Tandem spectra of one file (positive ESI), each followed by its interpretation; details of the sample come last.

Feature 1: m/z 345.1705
strong (>30%): 137.0599 [C8H9O2+]
medium (5-30%): 103.0543 [C8H7+] 117.0700 [C9H9+] 122.0364 [C7H6O2+•] 131.0506 133.0636 135.0815 [C9H11O+] 138.0620 163.0732 177.0907 [C11H13O2+] 181.0505 [C9H9O4+]
weak (<5%): 94.0431 123.0820 131.0828 143.0854 145.0666 151.0769 175.0751 [C11H11O2+] 184.0382 217.0996 235.1078 263.1079
ID: The ion is C20H25O5+. (p = 1.00). tR 3.0 min.

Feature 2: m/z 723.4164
strong (>30%): 232.0763 [C16H10NO+] 250.0866 [C16H12NO2+]
medium (5-30%): 233.0791 251.0896
weak (<5%): 105.0337 175.0380 204.0825 207.0796 234.0837 252.0913 363.2927
ID: The ion is C48H55N2O4+. (p = 0.99). tR 7.2 min.
Structure candidates for C24H27NO2 [2M+H]+, most likely first: Octocrylene, CCCCC(CC)COC(=O)C(C#N)=C(c1ccccc1)c1ccccc1 0.30 | 2-ethylhexyl 2-isocyano-3,3-diphenylprop-2-enoate, [C-]#[N+]C(C(=O)OCC(CC)CCCC)=C(c1ccccc1)c1ccccc1 0.06 | octan-2-yl 2-cyano-3,3-diphenylprop-2-enoate, CCCCCCC(C)OC(=O)C(C#N)=C(c1ccccc1)c1ccccc1 0.05 | octyl 2-cyano-3,3-diphenylprop-2-enoate, CCCCCCCCOC(=O)C(C#N)=C(c1ccccc1)c1ccccc1 0.03 | something else 0.56

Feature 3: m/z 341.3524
strong (>30%): 296.2944 [C19H38NO+ (C2H7N lost)]
medium (5-30%): 95.0869 105.0331 163.0749 239.2377 [C16H31O+] 297.2997 341.3553 [precursor]
weak (<5%): 81.0694 86.0957 106.0407 138.0383 163.1157 164.0734 165.0749 169.1008 184.2191 205.0572 282.2750 282.8772 298.2995 300.1760 321.0204
ID: Ion C21H45N2O+, likely [M+H]+ of C21H44N2O; structure open. Likely class: Fatty Acyls. (p = 0.93). tR 6.0 min.
Structure candidates for C21H44N2O [M+H]+, most likely first: N-[3-(dimethylamino)propyl]hexadecanamide, CCCCCCCCCCCCCCCC(=O)NCCCN(C)C 0.45 | N-[2-(dimethylamino)ethyl]heptadecanamide, CCCCCCCCCCCCCCCCC(=O)NCCN(C)C 0.05 | something else 0.50

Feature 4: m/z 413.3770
strong (>30%): 107.0847 [C8H11+] 133.1012 [C10H13+] 147.1176 [C11H15+] 159.1171 [C12H15+] 161.1323 [C12H17+] 173.1312 187.1471 [C14H19+] 199.1470 [C15H19+] 213.1638 [C16H21+] 215.1805 [C16H23+] 395.3670 [C29H47+ (H2O lost)] 396.3703
medium (5-30%): 91.0528 95.0856 [C7H11+] 105.0690 [C8H9+] 135.1178 [C10H15+] 145.1001 149.1312 191.1408 201.1632 [C15H21+] 231.1759 [C16H23O+] 413.3783 [precursor]
ID: The ion is C29H49O+. (p = 0.99). tR 7.9 min.

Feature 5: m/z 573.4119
strong (>30%): 317.1727 [C17H26NaO4+]
medium (5-30%): 318.1758 573.4136 [precursor]
weak (<5%): 125.0954 126.0997 133.1021 153.0897 159.1146 189.1112 195.2063 227.1259 315.1484 319.1830 369.3409 571.3962
ID: Ion C33H58NaO6+, likely [M+Na]+ of C33H58O6; structure open. (p = 0.90). tR 8.6 min.

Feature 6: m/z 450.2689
strong (>30%): 189.1116 [C9H17O4+] 227.1278 [C12H19O4+] 245.1383 [C12H21O5+]
medium (5-30%): 97.0998 107.0860 [C8H11+] 125.0963 [C8H13O+] 143.1067 [C8H15O2+] 171.1022 [C9H15O3+] 228.1298 246.1411 397.2216 [C21H33O7+ (2 H2O + NH3 lost)] 415.2328 [C21H35O8+ (H2O + NH3 lost)] 416.2319
weak (<5%): 79.0542 101.0598 135.0802 153.0892 190.1136 229.1376 363.2091 398.2245 431.2870
ID: Ion formula probably C21H40NO9+. tR 4.3 min.

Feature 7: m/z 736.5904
strong (>30%): 227.2009 [C14H27O2+] 255.2319 [C16H31O2+]
medium (5-30%): 228.2030 256.2353 736.5857 [precursor]
weak (<5%): 95.0850 153.0916 167.1080 183.1015 199.1687 221.1187 223.1318 229.2122 257.2368 262.1431 267.1608 283.2607 308.1515 361.2342 445.2928 733.5497 734.5689
ID: Ion C40H82NO10+, likely [M+NH4]+ of C40H78O10; structure open. (p = 0.91). tR 9.3 min.
Structure candidates for C40H78O10 [M+NH4]+, most likely first: CCCCCCCCCCCCCC(=O)OCCOCCOCCOCCOCCOCCOCCOC(=O)CCCCCCCCCCC (in silico) 0.19 | something else 0.81

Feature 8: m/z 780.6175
strong (>30%): 227.2010 [C14H27O2+] 255.2320 [C16H31O2+]
medium (5-30%): 228.2042 256.2354 780.6179 [precursor]
weak (<5%): 117.0915 229.2062 253.2203 255.2853 256.2807 257.2392 271.2275 283.2623 299.2591 359.2789 777.5632 778.5737
ID: Ion C42H86NO11+, likely [M+NH4]+ of C42H82O11; structure open. Likely class: Glycerolipids. (p = 0.93). tR 9.2 min.
Structure candidates for C42H82O11 [M+NH4]+, most likely first: CCCCCCCCCCCCCC(=O)OCCOCCOCCOCCOCCOCCOCCOCCOC(=O)CCCCCCCCCCC (in silico) 0.21 | something else 0.79

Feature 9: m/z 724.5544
strong (>30%): 171.1380 [C10H19O2+] 199.1691 [C12H23O2+] 227.1996 [C14H27O2+] 255.2321 [C16H31O2+]
medium (5-30%): 87.0451 [C4H7O2+] 172.1405 200.1735 228.2032 256.2341 721.4954 722.4827 724.5552 [precursor]
weak (<5%): 95.0857 123.1171 [C9H15+] 201.1767 210.1210 213.1136 215.1377 227.1298 229.2054 255.1877 359.1973
ID: Ion C38H78NO11+, likely [M+NH4]+ of C38H74O11; structure open. Likely class: Glycerolipids. (p = 0.94). tR 8.5 min.
Structure candidates for C38H74O11 [M+NH4]+, most likely first: CCCCCCCCCCCC(=O)OCCOCCOCCOCCOCCOCCOCCOCCOC(=O)CCCCCCCCC 0.48 | CCCCCCCCCCCCCC(=O)OCCOCCOCCOCCOCCOCCOCCOCCOC(=O)CCCCCCC (in silico) 0.06 | something else 0.46

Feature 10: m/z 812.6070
strong (>30%): 171.1369 [C10H19O2+] 199.1694 [C12H23O2+] 227.2005 [C14H27O2+] 255.2320 [C16H31O2+]
medium (5-30%): 172.1423 200.1735 228.2055 256.2357 812.6105 [precursor]
weak (<5%): 127.1132 133.0859 189.1301 194.1252 195.1003 201.1714 215.1693 228.1352 259.1947 271.2247 311.2935 [C20H39O2+] 810.5773 810.6299
ID: Ion C42H86NO13+, likely [M+NH4]+ of C42H82O13; structure open. (p = 0.95). tR 8.4 min.
Structure candidates for C42H82O13 [M+NH4]+, most likely first: CCCCCCCCCCCC(=O)OCCOCCOCCOCCOCCOCCOCCOCCOCCOCCOC(=O)CCCCCCCCC 0.32 | CCCCCCCCCCCCCC(=O)OCCOCCOCCOCCOCCOCCOCCOCCOCCOCCOC(=O)CCCCCCC (in silico) 0.09 | something else 0.59

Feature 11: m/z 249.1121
strong (>30%): 115.0537 [C9H7+] 116.0598 128.0614 [C10H8+•] 129.0695 [C10H9+] 130.0776 [C10H10+•] 141.0692 [C11H9+] 142.0761 143.0844 144.0567 [C10H8O+•] 157.0648 [C11H9O+ (C3H8O3 lost)] 158.0716 159.0815 [C11H11O+ (C3H6O3 lost)] 170.0729 [C12H10O+•] 175.0758 [C11H11O2+ (C3H6O2 lost)] 189.0543 [C11H9O3+ (C3H8O lost)] 203.0705 [C12H11O3+ (C2H6O lost)] 204.0796
medium (5-30%): 161.0590 [C10H9O2+ (C4H8O2 lost)] 172.0520 [C11H8O2+•] 187.0753 [C12H11O2+ (C2H6O2 lost)] 205.0839 249.1116 [precursor]
ID: The ion is C14H17O4+. (p = 1.00). tR 2.7 min.

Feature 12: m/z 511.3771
strong (>30%): 109.1005 [C8H13+] 133.1009 [C10H13+] 175.1489 [C13H19+] 189.1638 [C14H21+] 203.1792 [C15H23+]
medium (5-30%): 95.0854 [C7H11+] 107.0862 [C8H11+] 121.1003 [C9H13+] 145.1014 [C11H13+] 147.1164 [C11H15+] 149.1315 [C11H17+] 161.1321 [C12H17+] 163.1493 173.1324 [C13H17+] 177.1639 [C13H21+] 187.1464 191.1787 [C14H23+] 201.1645 [C15H21+] 215.1807 [C16H23+] 255.2099 [C19H27+] 392.3374 451.3541
ID: The ion is C33H51O4+. Likely class: Prenol lipids. (p = 1.00). tR 7.9 min.

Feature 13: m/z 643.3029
strong (>30%): 333.1458 [C20H22NaO3+]
medium (5-30%): 311.2946 334.1487 351.1546 [C20H24NaO4+]
weak (<5%): 89.0608 133.0858 171.1385 177.1122 215.1442 221.1433 312.2971 335.1525 339.1403 377.2150 437.2351
ID: The ion is C40H44NaO6+. (p = 1.00). tR 7.1 min.

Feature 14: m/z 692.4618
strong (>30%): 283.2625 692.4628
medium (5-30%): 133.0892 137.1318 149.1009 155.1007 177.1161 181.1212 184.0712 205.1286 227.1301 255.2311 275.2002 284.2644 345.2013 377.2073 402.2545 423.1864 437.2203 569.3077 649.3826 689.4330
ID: No confident match or formula. tR 6.9 min.

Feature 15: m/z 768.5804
strong (>30%): 171.1378 [C10H19O2+] 227.2010 [C14H27O2+] 255.2311 [C16H31O2+]
medium (5-30%): 172.1404 197.0772 199.1684 [C12H23O2+] 200.1724 228.2056 256.2336 765.5024 768.5839 [precursor]
weak (<5%): 81.0706 151.0744 163.0773 171.0905 171.1684 259.1848 267.0873 283.2622 388.2421 487.3057 766.5198
ID: Ion C40H82NO12+, likely [M+NH4]+ of C40H78O12; structure open. (p = 0.93). tR 8.5 min.
Structure candidates for C40H78O12 [M+NH4]+, most likely first: CCCCCCCCCCCCCC(=O)OCCOCCOCCOCCOCCOCCOCCOCCOCCOC(=O)CCCCCCC (in silico) 0.22 | something else 0.78

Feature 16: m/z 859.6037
strong (>30%): 441.2971 [C26H42NaO4+] 442.3004
medium (5-30%): 415.1754 443.3013 471.2390 [C27H35O7+] 527.3010
weak (<5%): 107.0469 149.0604 219.1741 283.2617 315.1587 416.1776 472.2380 528.3023 563.2286 581.2347 619.2895 675.3510 731.4068 856.5860 857.5779 857.6630
ID: The ion is C52H84NaO8+. Likely class: Benzene and substituted derivatives. (p = 0.98). tR 8.6 min.

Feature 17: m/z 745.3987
strong (>30%): 384.1936
medium (5-30%): 133.0863 250.0878 [C16H12NO2+] 272.0691 311.2955 [C20H39O2+] 385.1959 402.2047 647.4724
weak (<5%): 177.1158 189.1115 227.1259 228.0764 239.1172 251.0912 252.0921 312.2982 381.2728 382.2435 386.2001 483.3652 648.4732 743.4474
ID: The ion is C48H54N2NaO4+. Likely class: Benzene and substituted derivatives. (p = 0.92). tR 7.3 min.

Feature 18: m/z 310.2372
strong (>30%): 107.0492 [C7H7O+] 135.0444 [C8H7O2+]
medium (5-30%): 91.9594 95.0830 108.0494 121.0641 [C8H9O+] 122.0718 149.0594 [C9H9O2+] 153.1304 161.0959 [C11H13O+] 162.1006 163.0903 163.1152 177.0531 181.0408 181.0826 203.8755 219.1750 [C15H23O+ (C3H9NO2 lost)] 219.8647 236.8496 236.8710 295.0880
ID: The ion is C18H32NO3+. (p = 0.94). tR 6.4 min.

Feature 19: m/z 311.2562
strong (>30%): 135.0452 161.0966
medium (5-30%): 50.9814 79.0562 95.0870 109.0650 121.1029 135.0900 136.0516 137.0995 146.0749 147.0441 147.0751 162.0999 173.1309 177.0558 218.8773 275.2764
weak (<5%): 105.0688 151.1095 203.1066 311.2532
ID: Not annotated. tR 7.0 min.

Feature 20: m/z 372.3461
strong (>30%): 283.2637 [C18H35O2+ (C4H11NO lost)]
medium (5-30%): 95.0847 [C7H11+] 105.0688 119.0860 [C9H11+] 268.2555 284.2709 310.3101 [C20H40NO+ (C2H6O2 lost)] 311.3395
weak (<5%): 85.1007 [C6H13+] 115.0800 121.0613 151.1432 163.1158 173.1371 225.0238 282.2809 [C18H36NO+ (C4H10O2 lost)] 283.0888 285.2911 324.3312 354.2260 370.2754 372.3476 [precursor]
ID: The ion is C22H46NO3+. (p = 0.98). tR 6.4 min.
Structure candidates for C22H46NO3 [M]+, most likely first: 2-hexadecanoyloxyethyl-(2-hydroxyethyl)-dimethylazanium, CCCCCCCCCCCCCCCC(=O)OCC[N+](C)(C)CCO 0.30 | something else 0.70

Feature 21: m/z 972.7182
strong (>30%): 227.2010 [C14H27O2+]
medium (5-30%): 199.1689 [C12H23O2+] 228.2047 255.2320 [C16H31O2+] 972.7232 [precursor]
weak (<5%): 133.0884 177.1136 183.1800 229.2066 256.2359 271.2280 283.2632 315.2507 359.2747 519.4080 970.7563
ID: Ion C50H102NO16+, likely [M+NH4]+ of C50H98O16; structure open. Likely class: Glycerolipids. (p = 0.92). tR 8.7 min.
Structure candidates for C50H98O16 [M+NH4]+, most likely first: CCCCCCCCCCCC(=O)OCCOCCOCCOCCOCCOCCOCCOCCOCCOCCOCCOCCOCCOC(=O)CCCCCCCCCCC 0.30 | CCCCCCCCCCCCCC(=O)OCCOCCOCCOCCOCCOCCOCCOCCOCCOCCOCCOCCOCCOC(=O)CCCCCCCCC (in silico) 0.08 | something else 0.62

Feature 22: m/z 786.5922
strong (>30%): 171.1380 [C10H19O2+] 227.2011 [C14H27O2+] 311.2944 [C20H39O2+]
medium (5-30%): 199.1692 [C12H23O2+] 228.2031 312.2971 784.5759
weak (<5%): 89.0596 133.0866 [C6H13O3+] 172.1418 173.1449 177.1121 215.1626 229.2039 313.3048 355.3233 769.5699 770.5766 786.5872 [precursor]
ID: Ion C40H84NO13+, likely [M+NH4]+ of C40H80O13; structure open. (p = 0.96). tR 8.0 min.
Structure candidates for C40H80O13 [M+NH4]+, most likely first: CCCCCCCCCCCCCCCCCC(=O)OCCOCCOCCOCCOCCOCCOCCOCCOCCOCCOCCO 0.50 | CC(C)CCCCCCCCCCCCCCC(=O)OCCOCCOCCOCCOCCOCCOCCOCCOCCOCCOCCO (in silico) 0.03 | something else 0.47

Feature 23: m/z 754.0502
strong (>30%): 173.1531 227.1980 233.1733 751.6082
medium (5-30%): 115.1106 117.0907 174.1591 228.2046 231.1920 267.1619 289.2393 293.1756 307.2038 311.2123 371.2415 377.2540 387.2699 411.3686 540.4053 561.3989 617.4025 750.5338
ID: Not annotated. tR 9.3 min.

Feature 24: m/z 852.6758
strong (>30%): 227.2006 [C14H27O2+] 255.2321 [C16H31O2+] 283.2632 [C18H35O2+]
medium (5-30%): 228.2040 256.2350 284.2661 852.6758 [precursor]
weak (<5%): 133.0848 177.1140 199.1714 229.2064 257.2369 271.2281 281.2452 285.2692 299.2641 311.2939 327.2880 359.2831
ID: Ion C46H94NO12+, likely [M+NH4]+ of C46H90O12; structure open. Likely class: Glycerolipids. (p = 0.94). tR 9.6 min.
Structure candidates for C46H90O12 [M+NH4]+, most likely first: CCCCCCCCCCCCCCCC(=O)OCCOCCOCCOCCOCCOCCOCCOCCOCCOC(=O)CCCCCCCCCCC 0.48 | CCCCCCCCCCCCCC(=O)OCCOCCOCCOCCOCCOCCOCCOCCOCCOC(=O)CCCCCCCCCCCCC (in silico) 0.06 | something else 0.46

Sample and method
Organism: Homo sapiens
Instrument: maXis
Study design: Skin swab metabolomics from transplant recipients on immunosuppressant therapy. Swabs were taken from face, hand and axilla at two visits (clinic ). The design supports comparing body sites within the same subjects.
Sample: side: Left; clinical group: transplant recipients, chronic illness; treatment: immunosuppressant therapy after organ transplant; material: hand skin swab; method: reverse phase C18, ESI positive, maXis Impact HD; time: lab visit; extract: methanol 100%
Study: ImmunosuppressantStudy Skin mzXML PUBLIC
Accession: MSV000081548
